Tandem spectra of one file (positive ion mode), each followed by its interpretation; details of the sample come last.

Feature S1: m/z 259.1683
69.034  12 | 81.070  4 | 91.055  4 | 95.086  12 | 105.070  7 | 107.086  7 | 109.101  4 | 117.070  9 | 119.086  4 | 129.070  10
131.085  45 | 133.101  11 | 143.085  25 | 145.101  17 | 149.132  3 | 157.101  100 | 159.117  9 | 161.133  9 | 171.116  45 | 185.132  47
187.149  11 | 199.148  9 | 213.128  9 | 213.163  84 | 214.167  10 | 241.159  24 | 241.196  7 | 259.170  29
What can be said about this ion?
Composition C17H23O2+; not identified further. Estimated probability 1.00. Observed at 8.8 min.
Peak formulas, by exact mass: m/z 259.170 C17H23O2+ (precursor) | m/z 241.159 C17H21O+ (H2O lost) | m/z 213.163 C16H21+ (CH2O2 lost) | m/z 213.128 C15H17O+ (C2H6O lost) | m/z 199.148 C15H19+ (C2H4O2 lost) | m/z 187.149 C14H19+ (C3H4O2 lost) | m/z 185.132 C14H17+ (C3H6O2 lost) | m/z 171.116 C13H15+ (C4H8O2 lost) | m/z 161.133 C12H17+ (C5H6O2 lost) | m/z 159.117 C12H15+ | m/z 157.101 C12H13+ | m/z 145.101 C11H13+ | m/z 143.085 C11H11+ | m/z 133.101 C10H13+ | m/z 131.085 C10H11+ | m/z 129.070 C10H9+ | m/z 117.070 C9H9+ | m/z 109.101 C8H13+ | m/z 107.086 C8H11+ | m/z 105.070 C8H9+ | m/z 95.086 C7H11+ | m/z 91.055 C7H7+ | m/z 69.034 C4H5O+

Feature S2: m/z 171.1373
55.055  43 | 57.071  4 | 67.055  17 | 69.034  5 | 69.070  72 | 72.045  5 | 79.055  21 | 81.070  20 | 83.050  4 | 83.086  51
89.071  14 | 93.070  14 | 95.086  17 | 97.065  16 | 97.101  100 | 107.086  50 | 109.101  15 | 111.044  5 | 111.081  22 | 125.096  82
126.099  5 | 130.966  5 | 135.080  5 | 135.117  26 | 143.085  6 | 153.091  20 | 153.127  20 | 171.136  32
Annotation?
Composition C10H19O2+; not identified further. May be an in-source fragment. Estimated probability 1.00. Observed at 8.8 min.
Peak formulas, by exact mass: m/z 171.136 C10H19O2+ (precursor) | m/z 153.127 C10H17O+ (H2O lost) | m/z 135.117 C10H15+ (2 H2O lost) | m/z 125.096 C8H13O+ (C2H6O lost) | m/z 111.081 C7H11O+ (C3H8O lost) | m/z 109.101 C8H13+ (C2H6O2 lost) | m/z 107.086 C8H11+ (C2H8O2 lost) | m/z 97.101 C7H13+ (C3H6O2 lost) | m/z 97.065 C6H9O+ (C4H10O lost) | m/z 95.086 C7H11+ (C3H8O2 lost) | m/z 93.070 C7H9+ (C3H10O2 lost) | m/z 83.086 C6H11+ (C4H8O2 lost) | m/z 83.050 C5H7O+ (C5H12O lost) | m/z 81.070 C6H9+ (C4H10O2 lost) | m/z 79.055 C6H7+ (C4H12O2 lost) | m/z 69.070 C5H9+ | m/z 69.034 C4H5O+ | m/z 67.055 C5H7+ | m/z 57.071 C4H9+ | m/z 55.055 C4H7+

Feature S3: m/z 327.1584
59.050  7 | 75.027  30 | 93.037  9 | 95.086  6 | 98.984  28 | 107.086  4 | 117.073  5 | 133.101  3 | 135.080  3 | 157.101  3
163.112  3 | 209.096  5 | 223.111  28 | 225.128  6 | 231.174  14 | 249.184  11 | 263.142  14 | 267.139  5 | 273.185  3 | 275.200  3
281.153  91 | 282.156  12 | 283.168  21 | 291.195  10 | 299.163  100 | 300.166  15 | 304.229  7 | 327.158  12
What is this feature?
Composition C20H23O4+; not identified further. Estimated probability 0.99. Observed at 8.8 min.
Peak formulas, by exact mass: m/z 327.158 C20H23O4+ (precursor) | m/z 299.163 C19H23O3+ (CO lost) | m/z 281.153 C19H21O2+ (CH2O2 lost) | m/z 267.139 C18H19O2+ (C2H4O2 lost) | m/z 263.142 C19H19O+ (CH2O2 + H2O lost) | m/z 225.128 C16H17O+ | m/z 223.111 C16H15O+ | m/z 209.096 C15H13O+ | m/z 95.086 C7H11+ | m/z 59.050 C3H7O+
Possible structures (probability): 0.32 CC12CCCC3(C)C1=C(OC2=O)C(=O)c1cc(C(C)(C)O)ccc13 as [M+H]+ | 0.05 Cc1cc(=O)c(C)c2c3c1CC1C4CC(C)C(CC2)(C(=O)O4)C31O as [M+H]+ | 0.05 Cc1c2c3c(cc(=O)c1C)CCC14C(=O)OC(CC1C)C(C2)C34O as [M+H]+ | 0.04 CC1(C(=O)O)CCCC2(C)C1=C(O)C(=O)c1cc(C(C)(C)O)ccc12 as [M+H-H2O]+ | 0.54 not listed

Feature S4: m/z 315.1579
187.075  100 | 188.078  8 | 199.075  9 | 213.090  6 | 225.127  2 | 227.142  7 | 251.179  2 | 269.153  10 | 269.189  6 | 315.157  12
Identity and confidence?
Composition C19H23O4+; not identified further. Likely class: Prenol lipids. Estimated probability 1.00. Observed at 8.8 min.
Peak formulas, by exact mass: m/z 315.157 C19H23O4+ (precursor) | m/z 269.153 C18H21O2+ (CH2O2 lost) | m/z 227.142 C16H19O+ (C3H4O3 lost) | m/z 213.090 C14H13O2+ | m/z 199.075 C13H11O2+ | m/z 187.075 C12H11O2+

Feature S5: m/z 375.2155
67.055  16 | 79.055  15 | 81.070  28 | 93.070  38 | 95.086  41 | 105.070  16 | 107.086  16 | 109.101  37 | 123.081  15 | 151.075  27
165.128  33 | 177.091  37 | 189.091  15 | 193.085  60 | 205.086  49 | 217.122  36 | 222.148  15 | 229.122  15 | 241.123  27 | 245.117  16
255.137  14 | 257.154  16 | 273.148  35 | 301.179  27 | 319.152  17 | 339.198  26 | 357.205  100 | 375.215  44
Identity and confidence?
Composition C22H31O5+; not identified further. Estimated probability 0.99. Observed at 8.9 min.
Peak formulas, by exact mass: m/z 375.215 C22H31O5+ (precursor) | m/z 357.205 C22H29O4+ (H2O lost) | m/z 301.179 C19H25O3+ (C3H6O2 lost) | m/z 273.148 C17H21O3+ | m/z 257.154 C17H21O2+ | m/z 255.137 C17H19O2+ | m/z 245.117 C15H17O3+ | m/z 241.123 C16H17O2+ | m/z 229.122 C15H17O2+ | m/z 217.122 C14H17O2+ | m/z 205.086 C12H13O3+ | m/z 193.085 C11H13O3+ | m/z 189.091 C12H13O2+ | m/z 177.091 C11H13O2+ | m/z 165.128 C11H17O+ | m/z 151.075 C9H11O2+ | m/z 123.081 C8H11O+ | m/z 109.101 C8H13+ | m/z 107.086 C8H11+ | m/z 105.070 C8H9+ | m/z 95.086 C7H11+ | m/z 93.070 C7H9+ | m/z 81.070 C6H9+ | m/z 79.055 C6H7+ | m/z 67.055 C5H7+

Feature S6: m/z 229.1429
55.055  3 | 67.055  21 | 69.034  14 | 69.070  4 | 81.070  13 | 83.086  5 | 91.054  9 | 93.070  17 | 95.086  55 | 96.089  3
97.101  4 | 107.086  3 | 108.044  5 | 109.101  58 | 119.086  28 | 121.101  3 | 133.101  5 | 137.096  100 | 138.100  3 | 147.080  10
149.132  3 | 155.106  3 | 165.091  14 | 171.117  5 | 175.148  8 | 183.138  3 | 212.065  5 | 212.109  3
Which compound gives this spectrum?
Composition C12H21O4+; not identified further. Estimated probability 1.00. Observed at 8.9 min.
Peak formulas, by exact mass: m/z 165.091 C10H13O2+ (C2H8O2 lost) | m/z 147.080 C10H11O+ (C2H10O3 lost) | m/z 137.096 C9H13O+ (C3H8O3 lost) | m/z 133.101 C10H13+ (C2H8O4 lost) | m/z 119.086 C9H11+ | m/z 109.101 C8H13+ | m/z 95.086 C7H11+ | m/z 93.070 C7H9+ | m/z 91.054 C7H7+ | m/z 83.086 C6H11+ | m/z 81.070 C6H9+ | m/z 69.034 C4H5O+ | m/z 67.055 C5H7+

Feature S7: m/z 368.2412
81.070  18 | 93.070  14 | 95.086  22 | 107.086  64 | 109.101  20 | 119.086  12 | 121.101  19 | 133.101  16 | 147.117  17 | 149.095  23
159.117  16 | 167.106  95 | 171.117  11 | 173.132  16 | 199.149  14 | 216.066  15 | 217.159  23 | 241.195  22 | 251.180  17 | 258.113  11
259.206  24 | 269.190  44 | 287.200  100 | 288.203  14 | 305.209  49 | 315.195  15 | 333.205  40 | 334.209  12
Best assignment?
Composition C20H34NO5+; not identified further. This ion alone may not settle the call. Estimated probability 0.92. Observed at 8.9 min.
Peak formulas, by exact mass: m/z 333.205 C20H29O4+ (H2O + NH3 lost) | m/z 315.195 C20H27O3+ (2 H2O + NH3 lost) | m/z 287.200 C19H27O2+ (CH7NO3 lost) | m/z 269.190 C19H25O+ (CH9NO4 lost) | m/z 259.206 C18H27O+ | m/z 251.180 C19H23+ | m/z 241.195 C18H25+ | m/z 217.159 C15H21O+ | m/z 199.149 C15H19+ | m/z 173.132 C13H17+ | m/z 171.117 C13H15+ | m/z 167.106 C10H15O2+ | m/z 159.117 C12H15+ | m/z 149.095 C10H13O+ | m/z 147.117 C11H15+ | m/z 133.101 C10H13+ | m/z 121.101 C9H13+ | m/z 119.086 C9H11+ | m/z 109.101 C8H13+ | m/z 107.086 C8H11+ | m/z 95.086 C7H11+ | m/z 93.070 C7H9+ | m/z 81.070 C6H9+

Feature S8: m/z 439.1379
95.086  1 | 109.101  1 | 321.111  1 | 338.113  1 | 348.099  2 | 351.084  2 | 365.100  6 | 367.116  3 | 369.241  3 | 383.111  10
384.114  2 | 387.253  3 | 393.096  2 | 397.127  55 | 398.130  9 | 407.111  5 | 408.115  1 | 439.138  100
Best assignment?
Composition C24H23O8+; not identified further. Estimated probability 1.00. Observed at 8.9 min.
Peak formulas, by exact mass: m/z 439.138 C24H23O8+ (precursor) | m/z 407.111 C23H19O7+ (CH4O lost) | m/z 397.127 C22H21O7+ (C2H2O lost) | m/z 383.111 C21H19O7+ (C3H4O lost) | m/z 367.116 C21H19O6+ (C3H4O2 lost) | m/z 365.100 C21H17O6+ (C3H6O2 lost)

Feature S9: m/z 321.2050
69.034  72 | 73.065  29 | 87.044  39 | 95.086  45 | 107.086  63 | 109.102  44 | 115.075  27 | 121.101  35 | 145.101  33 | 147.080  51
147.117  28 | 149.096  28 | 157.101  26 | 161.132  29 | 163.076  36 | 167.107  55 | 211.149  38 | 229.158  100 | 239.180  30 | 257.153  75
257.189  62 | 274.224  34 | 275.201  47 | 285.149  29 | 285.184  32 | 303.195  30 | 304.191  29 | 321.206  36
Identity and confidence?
C19H29O4+; most likely C19H28O4 as [M+H]+. No structure assigned. Estimated probability 0.88. Observed at 8.9 min.
Peak formulas, by exact mass: m/z 321.206 C19H29O4+ (precursor) | m/z 303.195 C19H27O3+ (H2O lost) | m/z 285.184 C19H25O2+ (2 H2O lost) | m/z 275.201 C18H27O2+ (CH2O2 lost) | m/z 257.153 C17H21O2+ (C2H8O2 lost) | m/z 239.180 C18H23+ (CH6O4 lost) | m/z 229.158 C16H21O+ (C3H8O3 lost) | m/z 211.149 C16H19+ | m/z 167.107 C10H15O2+ | m/z 163.076 C10H11O2+ | m/z 161.132 C12H17+ | m/z 157.101 C12H13+ | m/z 149.096 C10H13O+ | m/z 147.117 C11H15+ | m/z 147.080 C10H11O+ | m/z 145.101 C11H13+ | m/z 121.101 C9H13+ | m/z 115.075 C6H11O2+ | m/z 109.102 C8H13+ | m/z 107.086 C8H11+ | m/z 95.086 C7H11+ | m/z 87.044 C4H7O2+ | m/z 73.065 C4H9O+ | m/z 69.034 C4H5O+

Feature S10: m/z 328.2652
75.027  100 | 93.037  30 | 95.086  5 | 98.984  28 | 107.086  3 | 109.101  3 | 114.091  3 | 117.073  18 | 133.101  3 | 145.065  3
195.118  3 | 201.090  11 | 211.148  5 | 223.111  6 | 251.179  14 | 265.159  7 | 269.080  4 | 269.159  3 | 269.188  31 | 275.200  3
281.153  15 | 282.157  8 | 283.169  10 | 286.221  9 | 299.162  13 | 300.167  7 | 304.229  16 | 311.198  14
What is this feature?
No annotation. Observed at 8.9 min.

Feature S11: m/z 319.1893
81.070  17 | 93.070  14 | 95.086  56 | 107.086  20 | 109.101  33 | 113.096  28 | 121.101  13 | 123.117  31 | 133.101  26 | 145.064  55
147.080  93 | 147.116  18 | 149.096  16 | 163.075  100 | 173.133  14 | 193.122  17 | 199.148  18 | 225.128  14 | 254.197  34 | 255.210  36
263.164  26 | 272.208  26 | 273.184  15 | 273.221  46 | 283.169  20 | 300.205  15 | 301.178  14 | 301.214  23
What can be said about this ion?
C19H27O4+; most likely C19H26O4 as [M+H]+. No structure assigned. Estimated probability 0.82. Observed at 8.9 min.
Peak formulas, by exact mass: m/z 301.178 C19H25O3+ (H2O lost) | m/z 283.169 C19H23O2+ (2 H2O lost) | m/z 273.184 C18H25O2+ (CH2O2 lost) | m/z 263.164 C16H23O3+ (C3H4O lost) | m/z 225.128 C16H17O+ (C3H10O3 lost) | m/z 199.148 C15H19+ | m/z 193.122 C12H17O2+ | m/z 173.133 C13H17+ | m/z 163.075 C10H11O2+ | m/z 149.096 C10H13O+ | m/z 147.116 C11H15+ | m/z 147.080 C10H11O+ | m/z 145.064 C10H9O+ | m/z 133.101 C10H13+ | m/z 123.117 C9H15+ | m/z 121.101 C9H13+ | m/z 113.096 C7H13O+ | m/z 109.101 C8H13+ | m/z 107.086 C8H11+ | m/z 95.086 C7H11+ | m/z 93.070 C7H9+ | m/z 81.070 C6H9+

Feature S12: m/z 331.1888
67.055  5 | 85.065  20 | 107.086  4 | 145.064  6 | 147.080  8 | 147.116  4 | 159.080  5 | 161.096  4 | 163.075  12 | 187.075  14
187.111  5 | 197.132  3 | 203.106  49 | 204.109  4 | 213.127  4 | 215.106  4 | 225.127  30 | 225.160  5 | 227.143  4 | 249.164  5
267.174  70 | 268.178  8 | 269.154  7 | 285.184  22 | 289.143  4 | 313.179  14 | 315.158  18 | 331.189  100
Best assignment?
Composition C20H27O4+; not identified further. Estimated probability 1.00. Observed at 8.9 min.
Peak formulas, by exact mass: m/z 331.189 C20H27O4+ (precursor) | m/z 315.158 C19H23O4+ (CH4 lost) | m/z 313.179 C20H25O3+ (H2O lost) | m/z 289.143 C17H21O4+ (C3H6 lost) | m/z 285.184 C19H25O2+ (CH2O2 lost) | m/z 269.154 C18H21O2+ (C2H6O2 lost) | m/z 267.174 C19H23O+ (CH2O2 + H2O lost) | m/z 249.164 C19H21+ (CH6O4 lost) | m/z 227.143 C16H19O+ | m/z 225.127 C16H17O+ | m/z 215.106 C14H15O2+ | m/z 213.127 C15H17O+ | m/z 203.106 C13H15O2+ | m/z 197.132 C15H17+ | m/z 187.111 C13H15O+ | m/z 187.075 C12H11O2+ | m/z 163.075 C10H11O2+ | m/z 161.096 C11H13O+ | m/z 159.080 C11H11O+ | m/z 147.116 C11H15+ | m/z 147.080 C10H11O+ | m/z 145.064 C10H9O+ | m/z 107.086 C8H11+ | m/z 85.065 C5H9O+ | m/z 67.055 C5H7+

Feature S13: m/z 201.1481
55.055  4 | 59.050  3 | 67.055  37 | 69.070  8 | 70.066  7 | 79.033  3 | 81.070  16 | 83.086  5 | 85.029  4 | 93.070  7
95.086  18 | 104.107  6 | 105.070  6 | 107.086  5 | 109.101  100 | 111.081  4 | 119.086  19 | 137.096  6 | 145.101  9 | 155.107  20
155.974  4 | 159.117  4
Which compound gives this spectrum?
C11H21O3+; most likely C11H20O3 as [M+H]+. No structure assigned. Likely class: Fatty Acyls. Estimated probability 0.93. Observed at 9.0 min.
Peak formulas, by exact mass: m/z 155.107 C9H15O2+ (C2H6O lost) | m/z 137.096 C9H13O+ (C2H8O2 lost) | m/z 119.086 C9H11+ (C2H10O3 lost) | m/z 109.101 C8H13+ (C3H8O3 lost) | m/z 107.086 C8H11+ (C3H10O3 lost) | m/z 105.070 C8H9+ (C3H12O3 lost) | m/z 95.086 C7H11+ | m/z 93.070 C7H9+ | m/z 83.086 C6H11+ | m/z 81.070 C6H9+ | m/z 69.070 C5H9+ | m/z 67.055 C5H7+
Possible structures for C11H20O3 [M+H]+ (probability): 0.27 Ethyl 9-oxononanoate, CCOC(=O)CCCCCCCC=O | 0.73 not listed

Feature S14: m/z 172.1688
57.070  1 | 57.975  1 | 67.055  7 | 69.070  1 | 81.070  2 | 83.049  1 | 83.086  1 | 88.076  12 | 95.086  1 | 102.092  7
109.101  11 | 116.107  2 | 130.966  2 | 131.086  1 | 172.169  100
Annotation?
Composition C10H22NO+; not identified further. Estimated probability 1.00. Observed at 9.0 min.
Peak formulas, by exact mass: m/z 172.169 C10H22NO+ (precursor) | m/z 116.107 C6H14NO+ (C4H8 lost) | m/z 109.101 C8H13+ (C2H9NO lost) | m/z 102.092 C5H12NO+ (C5H10 lost) | m/z 95.086 C7H11+ (C3H11NO lost) | m/z 88.076 C4H10NO+ (C6H12 lost) | m/z 83.086 C6H11+ (C4H11NO lost) | m/z 83.049 C5H7O+ (C5H15N lost) | m/z 81.070 C6H9+ (C4H13NO lost) | m/z 69.070 C5H9+ | m/z 67.055 C5H7+ | m/z 57.070 C4H9+

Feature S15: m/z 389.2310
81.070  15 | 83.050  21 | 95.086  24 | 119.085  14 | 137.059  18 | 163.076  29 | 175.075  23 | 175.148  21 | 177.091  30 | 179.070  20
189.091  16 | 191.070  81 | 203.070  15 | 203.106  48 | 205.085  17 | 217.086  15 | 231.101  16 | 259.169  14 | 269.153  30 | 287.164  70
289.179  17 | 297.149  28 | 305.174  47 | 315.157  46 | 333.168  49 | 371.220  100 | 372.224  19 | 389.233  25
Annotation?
Composition C23H33O5+; not identified further. Estimated probability 0.99. Observed at 9.0 min.
Peak formulas, by exact mass: m/z 389.233 C23H33O5+ (precursor) | m/z 371.220 C23H31O4+ (H2O lost) | m/z 305.174 C18H25O4+ (C5H8O lost) | m/z 289.179 C18H25O3+ | m/z 287.164 C18H23O3+ | m/z 269.153 C18H21O2+ | m/z 259.169 C17H23O2+ | m/z 231.101 C14H15O3+ | m/z 217.086 C13H13O3+ | m/z 205.085 C12H13O3+ | m/z 203.106 C13H15O2+ | m/z 203.070 C12H11O3+ | m/z 191.070 C11H11O3+ | m/z 189.091 C12H13O2+ | m/z 179.070 C10H11O3+ | m/z 177.091 C11H13O2+ | m/z 175.148 C13H19+ | m/z 175.075 C11H11O2+ | m/z 163.076 C10H11O2+ | m/z 137.059 C8H9O2+ | m/z 119.085 C9H11+ | m/z 95.086 C7H11+ | m/z 83.050 C5H7O+ | m/z 81.070 C6H9+

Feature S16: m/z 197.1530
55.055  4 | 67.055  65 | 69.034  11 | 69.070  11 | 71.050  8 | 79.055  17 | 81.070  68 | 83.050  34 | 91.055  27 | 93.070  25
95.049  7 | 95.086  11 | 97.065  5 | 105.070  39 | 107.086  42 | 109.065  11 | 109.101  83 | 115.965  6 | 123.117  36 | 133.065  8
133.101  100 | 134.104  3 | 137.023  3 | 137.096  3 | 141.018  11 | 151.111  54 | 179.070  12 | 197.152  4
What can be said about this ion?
Composition C12H21O2+; not identified further. Estimated probability 1.00. Observed at 9.0 min.
Peak formulas, by exact mass: m/z 197.152 C12H21O2+ (precursor) | m/z 151.111 C10H15O+ (C2H6O lost) | m/z 133.101 C10H13+ (C2H8O2 lost) | m/z 123.117 C9H15+ (C3H6O2 lost) | m/z 109.101 C8H13+ (C4H8O2 lost) | m/z 109.065 C7H9O+ (C5H12O lost) | m/z 107.086 C8H11+ (C4H10O2 lost) | m/z 105.070 C8H9+ (C4H12O2 lost) | m/z 97.065 C6H9O+ | m/z 95.086 C7H11+ | m/z 95.049 C6H7O+ | m/z 93.070 C7H9+ | m/z 91.055 C7H7+ | m/z 83.050 C5H7O+ | m/z 81.070 C6H9+ | m/z 79.055 C6H7+ | m/z 71.050 C4H7O+ | m/z 69.070 C5H9+ | m/z 69.034 C4H5O+ | m/z 67.055 C5H7+

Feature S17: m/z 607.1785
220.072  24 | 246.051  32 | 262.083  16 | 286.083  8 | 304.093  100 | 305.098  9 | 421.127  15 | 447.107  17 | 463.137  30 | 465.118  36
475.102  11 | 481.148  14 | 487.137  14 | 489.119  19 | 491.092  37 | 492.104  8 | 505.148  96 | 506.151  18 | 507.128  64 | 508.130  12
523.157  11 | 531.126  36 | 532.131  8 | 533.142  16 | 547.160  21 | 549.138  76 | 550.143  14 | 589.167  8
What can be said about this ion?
Composition C32H31O12+; not identified further. Likely class: Naphthopyrans. Estimated probability 0.98. Observed at 9.0 min.
Peak formulas, by exact mass: m/z 549.138 C29H25O11+ (C3H6O lost) | m/z 547.160 C30H27O10+ (C2H4O2 lost) | m/z 531.126 C29H23O10+ (C3H8O2 lost) | m/z 507.128 C27H23O10+ | m/z 505.148 C28H25O9+ | m/z 489.119 C27H21O9+ | m/z 487.137 C28H23O8+ | m/z 481.148 C26H25O9+ | m/z 475.102 C26H19O9+ | m/z 465.118 C25H21O9+ | m/z 463.137 C26H23O8+ | m/z 447.107 C25H19O8+ | m/z 421.127 C24H21O7+ | m/z 304.093 C16H16O6+• | m/z 262.083 C14H14O5+• | m/z 246.051 C13H10O5+• | m/z 220.072 C12H12O4+•

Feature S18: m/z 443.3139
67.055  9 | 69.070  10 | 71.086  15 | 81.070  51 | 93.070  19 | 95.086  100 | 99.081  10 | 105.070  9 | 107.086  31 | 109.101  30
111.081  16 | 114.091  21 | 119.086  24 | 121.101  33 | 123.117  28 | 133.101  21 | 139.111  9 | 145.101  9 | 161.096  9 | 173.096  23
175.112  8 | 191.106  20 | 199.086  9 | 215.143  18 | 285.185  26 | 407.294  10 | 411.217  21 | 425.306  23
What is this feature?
Composition C28H43O4+; not identified further. Estimated probability 0.96. Observed at 9.0 min.
Peak formulas, by exact mass: m/z 425.306 C28H41O3+ (H2O lost) | m/z 407.294 C28H39O2+ (2 H2O lost) | m/z 285.185 C19H25O2+ | m/z 215.143 C15H19O+ | m/z 191.106 C12H15O2+ | m/z 175.112 C12H15O+ | m/z 173.096 C12H13O+ | m/z 161.096 C11H13O+ | m/z 145.101 C11H13+ | m/z 139.111 C9H15O+ | m/z 133.101 C10H13+ | m/z 123.117 C9H15+ | m/z 121.101 C9H13+ | m/z 119.086 C9H11+ | m/z 111.081 C7H11O+ | m/z 109.101 C8H13+ | m/z 107.086 C8H11+ | m/z 105.070 C8H9+ | m/z 99.081 C6H11O+ | m/z 95.086 C7H11+ | m/z 93.070 C7H9+ | m/z 81.070 C6H9+ | m/z 71.086 C5H11+ | m/z 69.070 C5H9+ | m/z 67.055 C5H7+

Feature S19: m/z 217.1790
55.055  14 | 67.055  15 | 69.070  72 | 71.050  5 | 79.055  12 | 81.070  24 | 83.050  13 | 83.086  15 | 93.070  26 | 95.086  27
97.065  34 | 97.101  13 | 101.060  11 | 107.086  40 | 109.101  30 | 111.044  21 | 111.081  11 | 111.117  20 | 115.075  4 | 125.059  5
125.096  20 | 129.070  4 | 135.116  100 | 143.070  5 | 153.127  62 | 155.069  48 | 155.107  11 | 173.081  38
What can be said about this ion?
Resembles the [M+H]+ spectrum of 10-Hydroxydecanoic acid (O=C(O)CCCCCCCCCO, m/z 189.1485); the precursor differs by +C2H4. (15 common, 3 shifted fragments) Ion C12H25O3+, neutral C12H24O3. The link is tentative. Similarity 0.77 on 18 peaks. Observed at 9.1 min.
Peak formulas, by exact mass: m/z 153.127 C10H17O+ (C2H8O2 lost) | m/z 135.116 C10H15+ (C2H10O3 lost) | m/z 115.075 C6H11O2+ | m/z 111.117 C8H15+ | m/z 111.081 C7H11O+ | m/z 109.101 C8H13+ | m/z 107.086 C8H11+ | m/z 101.060 C5H9O2+ | m/z 97.101 C7H13+ | m/z 97.065 C6H9O+ | m/z 95.086 C7H11+ | m/z 93.070 C7H9+ | m/z 83.086 C6H11+ | m/z 83.050 C5H7O+ | m/z 81.070 C6H9+ | m/z 79.055 C6H7+ | m/z 71.050 C4H7O+ | m/z 69.070 C5H9+ | m/z 67.055 C5H7+ | m/z 55.055 C4H7+

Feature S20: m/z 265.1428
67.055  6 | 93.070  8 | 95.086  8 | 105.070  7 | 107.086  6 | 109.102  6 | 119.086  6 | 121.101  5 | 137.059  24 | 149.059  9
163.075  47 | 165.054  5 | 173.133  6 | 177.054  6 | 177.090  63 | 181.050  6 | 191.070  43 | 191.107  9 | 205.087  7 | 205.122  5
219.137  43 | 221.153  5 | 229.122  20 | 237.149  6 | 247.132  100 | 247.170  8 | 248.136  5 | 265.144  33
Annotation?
Composition C15H21O4+; not identified further. Estimated probability 1.00. Observed at 9.1 min.
Peak formulas, by exact mass: m/z 265.144 C15H21O4+ (precursor) | m/z 247.132 C15H19O3+ (H2O lost) | m/z 237.149 C14H21O3+ (CO lost) | m/z 229.122 C15H17O2+ (2 H2O lost) | m/z 221.153 C14H21O2+ (CO2 lost) | m/z 219.137 C14H19O2+ (CH2O2 lost) | m/z 205.122 C13H17O2+ (C2H4O2 lost) | m/z 205.087 C12H13O3+ (C3H8O lost) | m/z 191.107 C12H15O2+ (C3H6O2 lost) | m/z 191.070 C11H11O3+ (C4H10O lost) | m/z 181.050 C9H9O4+ (C6H12 lost) | m/z 177.090 C11H13O2+ (C4H8O2 lost) | m/z 177.054 C10H9O3+ (C5H12O lost) | m/z 173.133 C13H17+ (C2H4O4 lost) | m/z 165.054 C9H9O3+ | m/z 163.075 C10H11O2+ | m/z 149.059 C9H9O2+ | m/z 137.059 C8H9O2+ | m/z 121.101 C9H13+ | m/z 119.086 C9H11+ | m/z 109.102 C8H13+ | m/z 107.086 C8H11+ | m/z 105.070 C8H9+ | m/z 95.086 C7H11+ | m/z 93.070 C7H9+ | m/z 67.055 C5H7+

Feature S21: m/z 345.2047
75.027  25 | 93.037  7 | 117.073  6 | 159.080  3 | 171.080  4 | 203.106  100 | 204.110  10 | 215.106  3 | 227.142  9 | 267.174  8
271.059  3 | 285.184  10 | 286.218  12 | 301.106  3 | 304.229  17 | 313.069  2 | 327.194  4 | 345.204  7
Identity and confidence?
C21H29O4+; most likely C21H28O4 as [M+H]+. No structure assigned. Likely class: Prenol lipids. Estimated probability 0.94. Observed at 9.1 min.
Peak formulas, by exact mass: m/z 345.204 C21H29O4+ (precursor) | m/z 285.184 C19H25O2+ (C2H4O2 lost) | m/z 267.174 C19H23O+ (C2H6O3 lost) | m/z 227.142 C16H19O+ | m/z 203.106 C13H15O2+
Possible structures for C21H28O4 [M+H]+ (probability): 0.44 Methyl 15-hydroxy-7-oxodehydroabietate, COC(=O)C1(C)CCCC2(C)c3ccc(C(C)(C)O)cc3C(=O)CC12 | 0.10 COC(=O)C1(C)CCCC2(C)c3cc(OC)c(C(C)=O)cc3CCC12 | 0.05 COC(=O)C1(C)CCCC2(C)c3cc(O)c(C(C)C)cc3C(=O)CC12 | 0.41 not listed

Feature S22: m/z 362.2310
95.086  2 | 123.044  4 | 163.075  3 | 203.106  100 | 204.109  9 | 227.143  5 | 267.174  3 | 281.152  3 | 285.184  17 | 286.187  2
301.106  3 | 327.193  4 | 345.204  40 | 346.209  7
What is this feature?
C21H32NO4+; most likely C21H28O4 as [M+NH4]+. No structure assigned. Likely class: Prenol lipids. Estimated probability 0.99. Observed at 9.1 min.
Peak formulas, by exact mass: m/z 285.184 C19H25O2+ (C2H7NO2 lost) | m/z 227.143 C16H19O+ | m/z 203.106 C13H15O2+ | m/z 123.044 C7H7O2+
Possible structures for C21H28O4 [M+NH4]+ (probability): 0.19 COC(=O)C1(C)CCCC2(C)c3cc(OC)c(C(C)=O)cc3CCC12 | 0.13 Methyl 15-hydroxy-7-oxodehydroabietate, COC(=O)C1(C)CCCC2(C)c3ccc(C(C)(C)O)cc3C(=O)CC12 | 0.05 COC(=O)C1(C)CCCC2(C)c3cc(O)c(C(C)C)cc3C(=O)CC12 | 0.63 not listed

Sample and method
Organisms in the study include: Bacteria, Fungi
Instrument: Q Exactive Plus
Setting: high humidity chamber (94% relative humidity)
Material: building material coupon swab
Data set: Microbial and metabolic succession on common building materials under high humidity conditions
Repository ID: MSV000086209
